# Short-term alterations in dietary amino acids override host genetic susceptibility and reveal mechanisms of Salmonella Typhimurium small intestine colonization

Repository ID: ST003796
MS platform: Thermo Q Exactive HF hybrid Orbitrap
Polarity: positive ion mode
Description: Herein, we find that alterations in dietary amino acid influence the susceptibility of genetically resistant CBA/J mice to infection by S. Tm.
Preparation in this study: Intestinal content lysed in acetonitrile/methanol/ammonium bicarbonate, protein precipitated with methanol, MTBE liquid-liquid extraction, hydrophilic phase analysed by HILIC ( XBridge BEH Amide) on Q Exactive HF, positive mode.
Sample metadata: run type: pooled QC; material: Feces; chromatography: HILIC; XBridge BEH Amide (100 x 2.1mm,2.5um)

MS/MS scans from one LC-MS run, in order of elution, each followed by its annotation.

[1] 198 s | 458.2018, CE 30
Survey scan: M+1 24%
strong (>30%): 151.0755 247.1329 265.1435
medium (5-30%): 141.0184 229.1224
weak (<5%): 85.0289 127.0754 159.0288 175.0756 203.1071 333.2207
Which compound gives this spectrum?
Ion C21H32NO10+, likely [M+NH4]+ of C21H28O10; structure open. Class: Organooxygen compounds.
Possible structures for C21H28O10 [M+NH4]+ (probability): gamma-CEHC glucuronide, Cc1c(OC2OC(C(=O)O)C(O)C(O)C2O)cc2c(c1C)OC(C)(CCC(=O)O)CC2 45% | other 55%
Peak assignments: 141.0184 C6H5O4+ | 151.0755 C9H11O2+ | 175.0756 C11H11O2+ | 229.1224 C15H17O2+ | 247.1329 C15H19O3+ | 265.1435 C15H21O4+

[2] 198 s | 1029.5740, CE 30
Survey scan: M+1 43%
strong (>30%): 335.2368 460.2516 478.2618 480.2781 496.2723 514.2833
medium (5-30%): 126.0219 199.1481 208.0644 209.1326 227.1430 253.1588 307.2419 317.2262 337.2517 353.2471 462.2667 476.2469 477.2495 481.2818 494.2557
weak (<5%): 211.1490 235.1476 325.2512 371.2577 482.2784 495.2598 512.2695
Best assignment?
No confident match or formula.

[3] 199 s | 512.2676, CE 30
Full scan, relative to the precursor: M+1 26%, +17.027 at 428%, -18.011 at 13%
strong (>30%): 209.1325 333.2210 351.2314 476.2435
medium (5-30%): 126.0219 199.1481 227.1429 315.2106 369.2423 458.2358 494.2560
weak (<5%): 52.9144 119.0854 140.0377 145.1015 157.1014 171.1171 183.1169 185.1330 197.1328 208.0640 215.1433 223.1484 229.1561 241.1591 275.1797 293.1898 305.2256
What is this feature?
Composition C26H42NO7S+; not identified further. Class: Steroids and steroid derivatives.
Peak assignments: 119.0854 C9H11+ | 126.0219 C2H8NO3S+ | 199.1481 C15H19+ | 208.0640 C7H14NO4S+ | 209.1325 C16H17+ | 227.1429 C16H19O+ | 275.1797 C21H23+ | 315.2106 C24H27+ | 333.2210 C24H29O+ | 351.2314 C24H31O2+ | 369.2423 C24H33O3+ | 458.2358 C26H36NO4S+

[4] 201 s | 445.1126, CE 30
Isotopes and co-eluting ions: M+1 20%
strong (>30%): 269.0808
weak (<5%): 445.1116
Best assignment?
Unassigned.

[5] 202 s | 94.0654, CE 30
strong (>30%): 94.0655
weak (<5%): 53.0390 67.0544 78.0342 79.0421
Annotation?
Composition C6H8N+; not identified further. Class: Pyridines and derivatives.
Peak assignments: 53.0390 C4H5+ | 67.0544 C5H7+ | 78.0342 C5H4N+ | 79.0421 C5H5N+• | 94.0655 C6H8N+ (precursor)

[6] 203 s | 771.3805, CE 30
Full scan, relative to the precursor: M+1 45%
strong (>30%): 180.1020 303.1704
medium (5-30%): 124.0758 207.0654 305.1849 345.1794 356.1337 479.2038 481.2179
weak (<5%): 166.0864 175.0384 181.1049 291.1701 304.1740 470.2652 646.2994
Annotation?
Unknown.

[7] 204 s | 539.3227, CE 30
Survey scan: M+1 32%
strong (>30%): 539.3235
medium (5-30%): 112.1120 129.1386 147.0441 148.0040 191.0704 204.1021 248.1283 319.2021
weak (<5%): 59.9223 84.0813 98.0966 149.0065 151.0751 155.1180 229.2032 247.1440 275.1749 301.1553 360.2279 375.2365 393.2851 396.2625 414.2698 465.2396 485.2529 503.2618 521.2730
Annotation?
Ion C30H43N4O5+, likely [M+H]+ of C30H42N4O5; structure open.
Possible structures for C30H42N4O5 [M+H]+ (probability): COc1ccc(C=CC(=O)N2CCCCNCCCNC(c3ccc(O)cc3)CC(=O)NCCC2)cc1OC (in silico) 10% | other 90%
Peak assignments: 84.0813 C5H10N+ | 98.0966 C6H12N+ | 112.1120 C7H14N+ | 129.1386 C7H17N2+ | 147.0441 C9H7O2+ | 151.0751 C9H11O2+ | 155.1180 C8H15N2O+ | 191.0704 C11H11O3+ | 204.1021 C12H14NO2+ | 229.2032 C11H25N4O+ | 247.1440 C14H19N2O2+ | 248.1283 C14H18NO3+ | 275.1749 C16H23N2O2+ | 301.1553 C17H21N2O3+ | 319.2021 C18H27N2O3+ | 360.2279 C20H30N3O3+ | 539.3235 C30H43N4O5+ (precursor)

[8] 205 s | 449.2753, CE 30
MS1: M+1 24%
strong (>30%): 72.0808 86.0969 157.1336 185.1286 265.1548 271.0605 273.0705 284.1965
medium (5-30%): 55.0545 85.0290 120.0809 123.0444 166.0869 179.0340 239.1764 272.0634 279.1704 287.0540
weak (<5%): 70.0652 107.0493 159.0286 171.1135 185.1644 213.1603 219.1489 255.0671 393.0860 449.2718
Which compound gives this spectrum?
Ion C23H37N4O5+, likely [M+H]+ of C23H36N4O5; structure open. Class: Polypeptides.
Peak assignments: 55.0545 C4H7+ | 70.0652 C4H8N+ | 72.0808 C4H10N+ | 85.0290 C4H5O2+ | 86.0969 C5H12N+ | 107.0493 C7H7O+ | 120.0809 C8H10N+ | 123.0444 C7H7O2+ | 157.1336 C8H17N2O+ | 166.0869 C9H12NO2+ | 179.0340 C9H7O4+ | 185.1286 C9H17N2O2+ | 239.1764 C13H23N2O2+ | 265.1548 C14H21N2O3+ | 279.1704 C15H23N2O3+ | 284.1965 C14H26N3O3+ | 449.2718 C23H37N4O5+ (precursor)

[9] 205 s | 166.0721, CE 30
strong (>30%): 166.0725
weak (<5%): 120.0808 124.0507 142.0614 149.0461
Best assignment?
Ion C6H8N5O+, likely [M+H]+ of C6H7N5O; structure open.
Possible structures for C6H7N5O [M+H]+ (probability): 7-MeG, Cn1cnc2nc(N)nc(O)c21 32% | 9-Methylguanine, Cn1cnc2c(O)nc(N)nc21 9% | 2-amino-6,7-dihydro-3H-pteridin-4-one, Nc1nc2c(c(=O)[nH]1)=NCCN=2 6% | other 53%
Peak assignments: 124.0507 C5H6N3O+ | 149.0461 C6H5N4O+ | 166.0725 C6H8N5O+ (precursor)

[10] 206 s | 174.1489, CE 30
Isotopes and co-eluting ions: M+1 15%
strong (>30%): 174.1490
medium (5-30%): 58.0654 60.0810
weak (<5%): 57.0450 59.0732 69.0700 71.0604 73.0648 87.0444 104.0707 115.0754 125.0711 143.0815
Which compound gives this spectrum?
Composition C9H20NO2+; not identified further. Class: Carboxylic acids and derivatives.
Peak assignments: 58.0654 C3H8N+ | 60.0810 C3H10N+ | 69.0700 C5H9+ | 73.0648 C4H9O+ | 87.0444 C4H7O2+ | 104.0707 C4H10NO2+ | 174.1490 C9H20NO2+ (precursor)

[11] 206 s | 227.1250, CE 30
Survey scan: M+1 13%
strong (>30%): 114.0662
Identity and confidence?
Composition C8H15N6O2+; not identified further.
Peak assignments: 114.0662 C4H8N3O+

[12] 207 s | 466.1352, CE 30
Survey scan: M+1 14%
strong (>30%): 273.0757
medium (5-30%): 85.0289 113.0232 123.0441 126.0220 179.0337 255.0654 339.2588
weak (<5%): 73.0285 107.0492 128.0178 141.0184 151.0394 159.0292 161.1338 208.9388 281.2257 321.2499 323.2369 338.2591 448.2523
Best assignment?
Ion C21H24NO11+, likely [M+NH4]+ of C21H20O11; structure open.
Peak assignments: 85.0289 C4H5O2+ | 113.0232 C5H5O3+ | 123.0441 C7H7O2+ | 141.0184 C6H5O4+ | 159.0292 C6H7O5+ | 179.0337 C9H7O4+ | 255.0654 C15H11O4+ | 273.0757 C15H13O5+

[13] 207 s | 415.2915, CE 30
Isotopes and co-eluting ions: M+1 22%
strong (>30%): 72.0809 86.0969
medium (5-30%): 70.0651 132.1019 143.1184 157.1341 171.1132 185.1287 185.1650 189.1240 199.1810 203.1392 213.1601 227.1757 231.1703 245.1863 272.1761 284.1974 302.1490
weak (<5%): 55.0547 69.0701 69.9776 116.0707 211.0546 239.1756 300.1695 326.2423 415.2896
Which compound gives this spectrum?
Ion C20H39N4O5+, likely [M+H]+ of C20H38N4O5; structure open. Class: Polypeptides.
Possible structures for C20H38N4O5 [M+H]+ (probability): CCC(C)C(NC(=O)C(NC(=O)C(NC(=O)C(C)N)C(C)CC)C(C)C)C(=O)O (in silico) 7% | CCC(C)C(NC(=O)C(C)N)C(=O)NC(C(=O)NC(CC(C)C)C(=O)O)C(C)C (in silico) 3% | other 90%
Peak assignments: 70.0651 C4H8N+ | 72.0809 C4H10N+ | 86.0969 C5H12N+ | 132.1019 C6H14NO2+ | 143.1184 C7H15N2O+ | 157.1341 C8H17N2O+ | 171.1132 C8H15N2O2+ | 185.1287 C9H17N2O2+ | 185.1650 C10H21N2O+ | 189.1240 C8H17N2O3+ | 199.1810 C11H23N2O+ | 203.1392 C9H19N2O3+ | 213.1601 C11H21N2O2+ | 227.1757 C12H23N2O2+ | 231.1703 C11H23N2O3+ | 239.1756 C13H23N2O2+ | 245.1863 C12H25N2O3+ | 284.1974 C14H26N3O3+ | 415.2896 C20H39N4O5+ (precursor)

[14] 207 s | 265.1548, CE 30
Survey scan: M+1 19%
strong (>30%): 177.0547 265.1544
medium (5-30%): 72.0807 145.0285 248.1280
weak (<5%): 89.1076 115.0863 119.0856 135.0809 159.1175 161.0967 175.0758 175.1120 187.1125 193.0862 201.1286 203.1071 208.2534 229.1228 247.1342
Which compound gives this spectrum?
[M+H]+ of C14H20N2O3. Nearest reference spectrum Feruloylputrescine, COc1cc(C=CC(=O)NCCCCN)ccc1O; the fit is partial, so an isomer is as likely. Co-elutes with 8, which gives this ion as a fragment: possibly formed in the source.
Peak assignments: 72.0807 C4H10N+ | 89.1076 C4H13N2+ | 115.0863 C5H11N2O+ | 145.0285 C9H5O2+ | 177.0547 C10H9O3+ | 248.1280 C14H18NO3+ | 265.1544 C14H21N2O3+ (precursor)

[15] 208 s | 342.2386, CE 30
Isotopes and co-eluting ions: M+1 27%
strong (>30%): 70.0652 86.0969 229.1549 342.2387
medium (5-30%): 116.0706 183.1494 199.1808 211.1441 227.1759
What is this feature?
[M+H]+, C17H31N3O4, CC(CC)C(N)C(=O)N1CCCC1C(=O)NC(C(=O)O)C(C)CC, diprotin A [level 2] Stereochemistry is not determined. (Organic acids and derivatives / Carboxylic acids and derivatives).
Peak assignments: 70.0652 C4H8N+ | 86.0969 C5H12N+ | 116.0706 C5H10NO2+ | 183.1494 C10H19N2O+ | 211.1441 C11H19N2O2+ | 229.1549 C11H21N2O3+ | 342.2387 C17H32N3O4+ (precursor)

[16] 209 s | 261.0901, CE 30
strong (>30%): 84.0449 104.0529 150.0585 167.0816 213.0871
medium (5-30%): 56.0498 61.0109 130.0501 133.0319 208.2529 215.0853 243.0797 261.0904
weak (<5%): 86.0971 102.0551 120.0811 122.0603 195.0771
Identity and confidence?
Neutral formula C10H16N2O4S ([M+H]+); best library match PyroGlu-Met, SMILES CSCCC(NC(=O)C1CCC(=O)N1)C(=O)O.
Peak assignments: 84.0449 C4H6NO+ (*C1CCC(=O)N1) | 86.0971 C5H12N+ | 102.0551 C4H8NO2+ | 104.0529 C4H10NS+ | 120.0811 C8H10N+ | 122.0603 C7H8NO+ | 130.0501 C5H8NO3+ | 133.0319 C5H9O2S+ (*C(CCSC)C(=O)O) | 150.0585 C5H12NO2S+ (*NC(CCSC)C(=O)O) | 167.0816 C8H11N2O2+ | 195.0771 C9H11N2O3+ | 213.0871 C9H13N2O4+ | 215.0853 C9H15N2O2S+ | 243.0797 C10H15N2O3S+ | 261.0904 C10H17N2O4S+ (precursor)

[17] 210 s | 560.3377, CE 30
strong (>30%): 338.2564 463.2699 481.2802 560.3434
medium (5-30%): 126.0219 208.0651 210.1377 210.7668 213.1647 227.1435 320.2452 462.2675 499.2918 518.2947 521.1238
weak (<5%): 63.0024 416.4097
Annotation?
Unknown.

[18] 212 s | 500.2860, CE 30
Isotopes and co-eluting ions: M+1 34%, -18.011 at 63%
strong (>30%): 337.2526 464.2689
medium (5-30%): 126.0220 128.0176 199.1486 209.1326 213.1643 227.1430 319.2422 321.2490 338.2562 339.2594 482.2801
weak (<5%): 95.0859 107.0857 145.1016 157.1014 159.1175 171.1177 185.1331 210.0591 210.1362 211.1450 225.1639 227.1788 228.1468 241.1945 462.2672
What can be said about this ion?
No annotation.

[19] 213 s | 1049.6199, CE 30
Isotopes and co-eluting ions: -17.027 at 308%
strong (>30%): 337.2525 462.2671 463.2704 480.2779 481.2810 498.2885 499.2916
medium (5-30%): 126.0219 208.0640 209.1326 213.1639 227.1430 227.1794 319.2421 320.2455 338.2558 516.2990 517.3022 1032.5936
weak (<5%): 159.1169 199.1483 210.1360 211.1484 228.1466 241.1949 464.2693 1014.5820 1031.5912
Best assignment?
No confident match or formula.

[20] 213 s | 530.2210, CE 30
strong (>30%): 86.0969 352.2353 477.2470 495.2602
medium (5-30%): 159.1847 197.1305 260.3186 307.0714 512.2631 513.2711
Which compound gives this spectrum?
Unknown.

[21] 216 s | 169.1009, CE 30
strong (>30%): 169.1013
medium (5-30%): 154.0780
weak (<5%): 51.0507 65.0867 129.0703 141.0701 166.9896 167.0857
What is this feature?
Composition C13H13+; not identified further.
Peak assignments: 129.0703 C10H9+ | 141.0701 C11H9+ | 154.0780 C12H10+• | 169.1013 C13H13+ (precursor)

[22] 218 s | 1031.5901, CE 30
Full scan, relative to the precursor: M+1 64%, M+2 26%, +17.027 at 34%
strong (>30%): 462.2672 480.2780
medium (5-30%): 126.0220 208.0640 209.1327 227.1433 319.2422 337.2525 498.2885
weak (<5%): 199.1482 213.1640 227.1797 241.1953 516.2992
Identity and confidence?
Composition C52H91N2O14S2+; not identified further. Class: Steroids and steroid derivatives.
Possible structures for C26H45NO7S [2M+H]+ (probability): Taurocholic acid, CC(CCC(=O)NCCS(=O)(=O)O)C1CCC2C3C(O)CC4CC(O)CCC4(C)C3CC(O)C12C 30% | other 70%
Peak assignments: 126.0220 C2H8NO3S+ | 208.0640 C7H14NO4S+ | 227.1433 C16H19O+ | 462.2672 C26H40NO4S+ | 480.2780 C26H42NO5S+ | 498.2885 C26H44NO6S+
